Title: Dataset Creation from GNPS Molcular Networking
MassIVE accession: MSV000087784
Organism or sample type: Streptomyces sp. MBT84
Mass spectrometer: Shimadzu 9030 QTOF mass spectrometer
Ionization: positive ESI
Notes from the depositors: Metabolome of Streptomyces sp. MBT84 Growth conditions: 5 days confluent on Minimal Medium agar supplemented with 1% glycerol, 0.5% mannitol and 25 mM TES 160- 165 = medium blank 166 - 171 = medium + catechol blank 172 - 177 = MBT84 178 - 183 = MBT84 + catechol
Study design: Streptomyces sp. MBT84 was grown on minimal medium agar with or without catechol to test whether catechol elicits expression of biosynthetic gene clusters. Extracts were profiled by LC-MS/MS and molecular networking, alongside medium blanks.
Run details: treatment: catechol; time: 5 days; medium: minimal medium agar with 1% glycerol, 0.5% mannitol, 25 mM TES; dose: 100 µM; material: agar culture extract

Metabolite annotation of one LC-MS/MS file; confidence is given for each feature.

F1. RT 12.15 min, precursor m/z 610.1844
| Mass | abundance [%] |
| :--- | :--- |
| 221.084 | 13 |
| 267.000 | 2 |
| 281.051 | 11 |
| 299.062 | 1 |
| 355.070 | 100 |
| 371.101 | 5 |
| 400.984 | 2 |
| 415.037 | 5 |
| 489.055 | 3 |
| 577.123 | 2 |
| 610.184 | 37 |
Unassigned.

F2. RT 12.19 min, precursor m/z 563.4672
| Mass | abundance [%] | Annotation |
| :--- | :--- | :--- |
| 149.096 | 13 | C10H13O+ |
| 163.110 | 4 |  |
| 191.107 | 31 | C12H15O2+ |
| 209.116 | 11 | C12H17O3+ |
| 219.101 | 8 | C13H15O3+ |
| 229.158 | 22 | C16H21O+ |
| 231.174 | 4 | C16H23O+ |
| 233.116 | 4 |  |
| 237.113 | 40 | C13H17O4+ |
| 247.169 | 22 | C16H23O2+ |
| 249.185 | 4 |  |
| 257.154 | 16 | C17H21O2+ |
| 275.164 | 59 | C17H23O3+ |
| 293.175 | 35 | C17H25O4+ |
| 461.401 | 6 |  |
| 507.405 | 7 | C31H55O5+ (C4H8 lost) |
| 517.463 | 100 | C34H61O3+ (CH2O2 lost) |
| 563.468 | 24 | C35H63O5+ precursor |
Likely formula C35H62O5 ([M+H]+, ion C35H63O5+).

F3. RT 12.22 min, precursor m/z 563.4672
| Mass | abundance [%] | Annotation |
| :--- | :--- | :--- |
| 149.095 | 15 | C10H13O+ |
| 191.107 | 31 | C12H15O2+ |
| 209.117 | 11 | C12H17O3+ |
| 215.143 | 4 |  |
| 219.102 | 5 | C13H15O3+ |
| 229.158 | 21 | C16H21O+ |
| 231.176 | 6 |  |
| 233.157 | 4 |  |
| 237.112 | 46 | C13H17O4+ |
| 247.169 | 23 | C16H23O2+ |
| 257.154 | 16 | C17H21O2+ |
| 265.173 | 7 |  |
| 275.164 | 60 | C17H23O3+ |
| 293.174 | 48 | C17H25O4+ |
| 461.400 | 9 | C30H53O3+ |
| 507.408 | 7 |  |
| 517.461 | 100 | C34H61O3+ (CH2O2 lost) |
| 563.466 | 29 | C35H63O5+ precursor |
Likely formula C35H62O5 ([M+H]+, ion C35H63O5+).

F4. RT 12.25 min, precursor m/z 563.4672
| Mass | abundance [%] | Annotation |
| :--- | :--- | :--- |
| 149.095 | 21 | C10H13O+ |
| 191.107 | 39 | C12H15O2+ |
| 209.117 | 24 | C12H17O3+ |
| 215.143 | 4 | C15H19O+ |
| 219.102 | 8 | C13H15O3+ |
| 229.159 | 29 | C16H21O+ |
| 231.175 | 4 |  |
| 237.112 | 95 | C13H17O4+ |
| 247.170 | 28 | C16H23O2+ |
| 249.184 | 5 | C16H25O2+ |
| 257.153 | 27 | C17H21O2+ |
| 265.180 | 9 | C16H25O3+ |
| 275.164 | 77 | C17H23O3+ |
| 293.174 | 65 | C17H25O4+ |
| 461.399 | 6 | C30H53O3+ |
| 507.403 | 11 | C31H55O5+ (C4H8 lost) |
| 517.462 | 100 | C34H61O3+ (CH2O2 lost) |
| 563.467 | 36 | C35H63O5+ precursor |
Likely formula C35H62O5 ([M+H]+, ion C35H63O5+).

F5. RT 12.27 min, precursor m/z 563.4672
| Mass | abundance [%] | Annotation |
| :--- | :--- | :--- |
| 149.096 | 13 | C10H13O+ |
| 191.107 | 22 | C12H15O2+ |
| 201.165 | 4 |  |
| 209.117 | 23 | C12H17O3+ |
| 219.103 | 6 |  |
| 229.158 | 21 | C16H21O+ |
| 231.175 | 3 |  |
| 233.116 | 4 |  |
| 237.112 | 100 | C13H17O4+ |
| 247.169 | 24 | C16H23O2+ |
| 257.153 | 14 | C17H21O2+ |
| 265.181 | 4 |  |
| 275.164 | 49 | C17H23O3+ |
| 293.175 | 60 | C17H25O4+ |
| 461.398 | 7 | C30H53O3+ |
| 507.406 | 15 | C31H55O5+ (C4H8 lost) |
| 517.462 | 77 | C34H61O3+ (CH2O2 lost) |
| 563.466 | 31 | C35H63O5+ precursor |
Likely formula C35H62O5 ([M+H]+, ion C35H63O5+).

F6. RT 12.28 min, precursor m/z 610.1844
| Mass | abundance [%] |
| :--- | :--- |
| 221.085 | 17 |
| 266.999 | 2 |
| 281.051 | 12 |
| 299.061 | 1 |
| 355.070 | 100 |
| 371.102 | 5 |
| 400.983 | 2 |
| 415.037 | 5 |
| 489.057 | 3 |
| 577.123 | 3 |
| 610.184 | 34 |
Unassigned.

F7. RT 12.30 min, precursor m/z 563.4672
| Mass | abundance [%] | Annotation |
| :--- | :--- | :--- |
| 149.096 | 13 | C10H13O+ |
| 191.107 | 23 | C12H15O2+ |
| 201.165 | 2 |  |
| 209.117 | 22 | C12H17O3+ |
| 215.143 | 2 |  |
| 229.158 | 14 | C16H21O+ |
| 237.112 | 100 | C13H17O4+ |
| 247.170 | 14 | C16H23O2+ |
| 249.185 | 4 |  |
| 257.154 | 16 | C17H21O2+ |
| 265.178 | 3 |  |
| 275.164 | 43 | C17H23O3+ |
| 293.175 | 57 | C17H25O4+ |
| 461.401 | 5 | C30H53O3+ |
| 489.391 | 3 |  |
| 507.405 | 19 | C31H55O5+ (C4H8 lost) |
| 517.462 | 63 | C34H61O3+ (CH2O2 lost) |
| 563.468 | 28 | C35H63O5+ precursor |
Likely formula C35H62O5 ([M+H]+, ion C35H63O5+).

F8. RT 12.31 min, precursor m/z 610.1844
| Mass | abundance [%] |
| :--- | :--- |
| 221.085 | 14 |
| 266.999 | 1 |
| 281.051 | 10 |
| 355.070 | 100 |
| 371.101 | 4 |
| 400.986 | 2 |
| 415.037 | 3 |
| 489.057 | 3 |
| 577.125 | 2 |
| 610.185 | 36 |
Unknown.

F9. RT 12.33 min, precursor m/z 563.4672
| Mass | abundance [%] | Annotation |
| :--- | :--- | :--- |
| 149.096 | 7 | C10H13O+ |
| 163.113 | 2 |  |
| 191.107 | 17 | C12H15O2+ |
| 201.164 | 2 |  |
| 209.118 | 23 | C12H17O3+ |
| 219.100 | 3 |  |
| 229.160 | 13 |  |
| 237.112 | 100 | C13H17O4+ |
| 247.170 | 12 | C16H23O2+ |
| 249.183 | 2 |  |
| 257.154 | 10 | C17H21O2+ |
| 265.180 | 3 |  |
| 275.164 | 36 | C17H23O3+ |
| 293.174 | 48 | C17H25O4+ |
| 461.400 | 5 | C30H53O3+ |
| 507.405 | 16 | C31H55O5+ (C4H8 lost) |
| 517.462 | 52 | C34H61O3+ (CH2O2 lost) |
| 563.467 | 19 | C35H63O5+ precursor |
Likely formula C35H62O5 ([M+H]+, ion C35H63O5+).

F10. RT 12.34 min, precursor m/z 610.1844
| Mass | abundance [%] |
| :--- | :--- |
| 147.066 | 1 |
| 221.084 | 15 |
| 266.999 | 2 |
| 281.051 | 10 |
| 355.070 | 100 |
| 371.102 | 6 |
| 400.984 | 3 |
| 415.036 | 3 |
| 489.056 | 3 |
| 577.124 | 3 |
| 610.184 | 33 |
No annotation.

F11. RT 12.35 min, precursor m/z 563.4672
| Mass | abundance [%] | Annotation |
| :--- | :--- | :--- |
| 149.096 | 7 | C10H13O+ |
| 163.112 | 2 |  |
| 181.049 | 3 |  |
| 191.107 | 16 | C12H15O2+ |
| 209.118 | 21 | C12H17O3+ |
| 219.101 | 3 |  |
| 229.159 | 10 | C16H21O+ |
| 231.175 | 3 |  |
| 237.112 | 100 | C13H17O4+ |
| 247.170 | 11 | C16H23O2+ |
| 257.154 | 8 | C17H21O2+ |
| 265.182 | 2 |  |
| 275.164 | 30 | C17H23O3+ |
| 293.175 | 39 | C17H25O4+ |
| 461.397 | 3 |  |
| 507.404 | 17 | C31H55O5+ (C4H8 lost) |
| 517.462 | 45 | C34H61O3+ (CH2O2 lost) |
| 563.466 | 18 | C35H63O5+ precursor |
Likely formula C35H62O5 ([M+H]+, ion C35H63O5+).

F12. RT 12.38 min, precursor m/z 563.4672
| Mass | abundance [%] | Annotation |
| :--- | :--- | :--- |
| 149.096 | 8 | C10H13O+ |
| 191.106 | 16 | C12H15O2+ |
| 209.117 | 24 | C12H17O3+ |
| 219.101 | 3 |  |
| 229.159 | 9 | C16H21O+ |
| 231.175 | 3 |  |
| 237.112 | 100 | C13H17O4+ |
| 247.169 | 11 | C16H23O2+ |
| 249.185 | 4 |  |
| 255.123 | 2 |  |
| 257.154 | 7 | C17H21O2+ |
| 265.181 | 3 |  |
| 275.164 | 30 | C17H23O3+ |
| 293.175 | 47 | C17H25O4+ |
| 461.398 | 4 |  |
| 507.405 | 16 | C31H55O5+ (C4H8 lost) |
| 517.463 | 38 | C34H61O3+ (CH2O2 lost) |
| 563.467 | 19 | C35H63O5+ precursor |
Ion formula probably C35H63O5+.

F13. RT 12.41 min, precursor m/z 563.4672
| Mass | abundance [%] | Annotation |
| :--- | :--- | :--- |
| 149.096 | 7 | C10H13O+ |
| 163.113 | 2 |  |
| 191.107 | 13 | C12H15O2+ |
| 209.117 | 22 | C12H17O3+ |
| 219.102 | 4 |  |
| 229.159 | 10 | C16H21O+ |
| 231.174 | 2 |  |
| 237.112 | 100 | C13H17O4+ |
| 247.169 | 8 | C16H23O2+ |
| 249.184 | 2 |  |
| 257.154 | 7 | C17H21O2+ |
| 265.180 | 5 | C16H25O3+ |
| 275.164 | 24 | C17H23O3+ |
| 293.174 | 40 | C17H25O4+ |
| 461.401 | 3 |  |
| 507.404 | 14 | C31H55O5+ (C4H8 lost) |
| 517.462 | 38 | C34H61O3+ (CH2O2 lost) |
| 563.467 | 17 | C35H63O5+ precursor |
Ion formula probably C35H63O5+.

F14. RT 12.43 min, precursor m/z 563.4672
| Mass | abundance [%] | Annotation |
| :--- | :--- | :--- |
| 149.096 | 9 | C10H13O+ |
| 163.113 | 2 |  |
| 191.107 | 16 | C12H15O2+ |
| 209.117 | 25 | C12H17O3+ |
| 219.102 | 7 | C13H15O3+ |
| 229.159 | 11 | C16H21O+ |
| 231.174 | 2 |  |
| 237.112 | 100 | C13H17O4+ |
| 247.169 | 9 | C16H23O2+ |
| 249.186 | 2 |  |
| 257.154 | 8 | C17H21O2+ |
| 265.178 | 3 |  |
| 275.164 | 32 | C17H23O3+ |
| 293.174 | 41 | C17H25O4+ |
| 461.401 | 2 |  |
| 507.404 | 19 | C31H55O5+ (C4H8 lost) |
| 517.461 | 43 | C34H61O3+ (CH2O2 lost) |
| 563.467 | 19 | C35H63O5+ precursor |
Likely formula C35H62O5 ([M+H]+, ion C35H63O5+).

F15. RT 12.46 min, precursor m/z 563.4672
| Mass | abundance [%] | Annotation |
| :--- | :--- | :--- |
| 149.096 | 6 | C10H13O+ |
| 191.106 | 13 | C12H15O2+ |
| 209.117 | 24 | C12H17O3+ |
| 219.101 | 3 |  |
| 229.159 | 9 | C16H21O+ |
| 231.175 | 2 |  |
| 233.117 | 2 |  |
| 237.112 | 100 | C13H17O4+ |
| 247.169 | 9 | C16H23O2+ |
| 249.185 | 3 |  |
| 257.154 | 9 | C17H21O2+ |
| 265.179 | 2 |  |
| 275.164 | 24 | C17H23O3+ |
| 293.174 | 44 | C17H25O4+ |
| 461.398 | 3 |  |
| 507.404 | 14 | C31H55O5+ (C4H8 lost) |
| 517.462 | 34 | C34H61O3+ (CH2O2 lost) |
| 563.468 | 15 | C35H63O5+ precursor |
Ion formula probably C35H63O5+.

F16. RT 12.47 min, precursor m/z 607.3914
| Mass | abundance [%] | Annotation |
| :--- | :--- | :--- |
| 383.143 | 2 |  |
| 439.204 | 9 | C26H32O4P+ |
| 495.265 | 60 | C30H40O4P+ |
| 551.328 | 100 | C34H48O4P+ (C4H8 lost) |
| 607.392 | 55 | C38H56O4P+ precursor |
Ion formula C38H56O4P+; adduct and structure open.
Chance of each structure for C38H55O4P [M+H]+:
  (2-tert-butylphenyl) bis(2,4-ditert-butylphenyl) phosphate, CC(C)(C)c1ccc(OP(=O)(Oc2ccccc2C(C)(C)C)Oc2ccc(C(C)(C)C)cc2C(C)(C)C)c(C(C)(C)C)c1 (16%)
  something else (84%)

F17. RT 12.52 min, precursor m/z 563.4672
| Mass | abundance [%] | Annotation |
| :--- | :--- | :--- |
| 149.096 | 6 | C10H13O+ |
| 191.107 | 12 | C12H15O2+ |
| 201.165 | 2 |  |
| 209.117 | 24 | C12H17O3+ |
| 219.102 | 2 |  |
| 229.158 | 7 |  |
| 231.176 | 2 |  |
| 237.112 | 100 | C13H17O4+ |
| 247.170 | 8 | C16H23O2+ |
| 249.184 | 2 |  |
| 257.154 | 5 | C17H21O2+ |
| 265.180 | 3 |  |
| 275.164 | 21 | C17H23O3+ |
| 293.175 | 41 | C17H25O4+ |
| 461.398 | 2 |  |
| 507.405 | 17 | C31H55O5+ (C4H8 lost) |
| 517.462 | 35 | C34H61O3+ (CH2O2 lost) |
| 563.468 | 16 | C35H63O5+ precursor |
Likely formula C35H62O5 ([M+H]+, ion C35H63O5+).

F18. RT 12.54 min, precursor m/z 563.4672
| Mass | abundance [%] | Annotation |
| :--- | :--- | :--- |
| 149.095 | 7 | C10H13O+ |
| 191.107 | 12 | C12H15O2+ |
| 209.117 | 22 | C12H17O3+ |
| 215.143 | 2 |  |
| 219.101 | 3 |  |
| 229.158 | 8 | C16H21O+ |
| 231.176 | 1 |  |
| 233.119 | 1 |  |
| 237.112 | 100 | C13H17O4+ |
| 247.169 | 10 | C16H23O2+ |
| 257.154 | 5 | C17H21O2+ |
| 265.180 | 2 |  |
| 275.164 | 23 | C17H23O3+ |
| 293.175 | 42 | C17H25O4+ |
| 461.401 | 5 |  |
| 507.404 | 17 | C31H55O5+ (C4H8 lost) |
| 517.462 | 31 | C34H61O3+ (CH2O2 lost) |
| 563.467 | 16 | C35H63O5+ precursor |
Ion formula probably C35H63O5+.

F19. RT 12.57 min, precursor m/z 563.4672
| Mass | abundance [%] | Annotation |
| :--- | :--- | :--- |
| 149.095 | 5 | C10H13O+ |
| 181.050 | 2 |  |
| 189.089 | 2 |  |
| 191.107 | 12 | C12H15O2+ |
| 201.163 | 2 |  |
| 209.117 | 20 | C12H17O3+ |
| 219.102 | 3 |  |
| 229.159 | 7 | C16H21O+ |
| 237.112 | 100 | C13H17O4+ |
| 247.169 | 6 | C16H23O2+ |
| 257.153 | 6 | C17H21O2+ |
| 265.180 | 3 |  |
| 275.164 | 22 | C17H23O3+ |
| 293.175 | 47 | C17H25O4+ |
| 461.398 | 3 |  |
| 507.404 | 17 | C31H55O5+ (C4H8 lost) |
| 517.461 | 32 | C34H61O3+ (CH2O2 lost) |
| 563.466 | 20 | C35H63O5+ precursor |
Ion formula probably C35H63O5+.

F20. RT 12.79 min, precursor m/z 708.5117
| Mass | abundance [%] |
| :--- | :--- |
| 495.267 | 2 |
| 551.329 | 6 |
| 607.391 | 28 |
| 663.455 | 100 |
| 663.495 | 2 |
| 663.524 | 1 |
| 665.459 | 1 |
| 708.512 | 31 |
Unassigned.
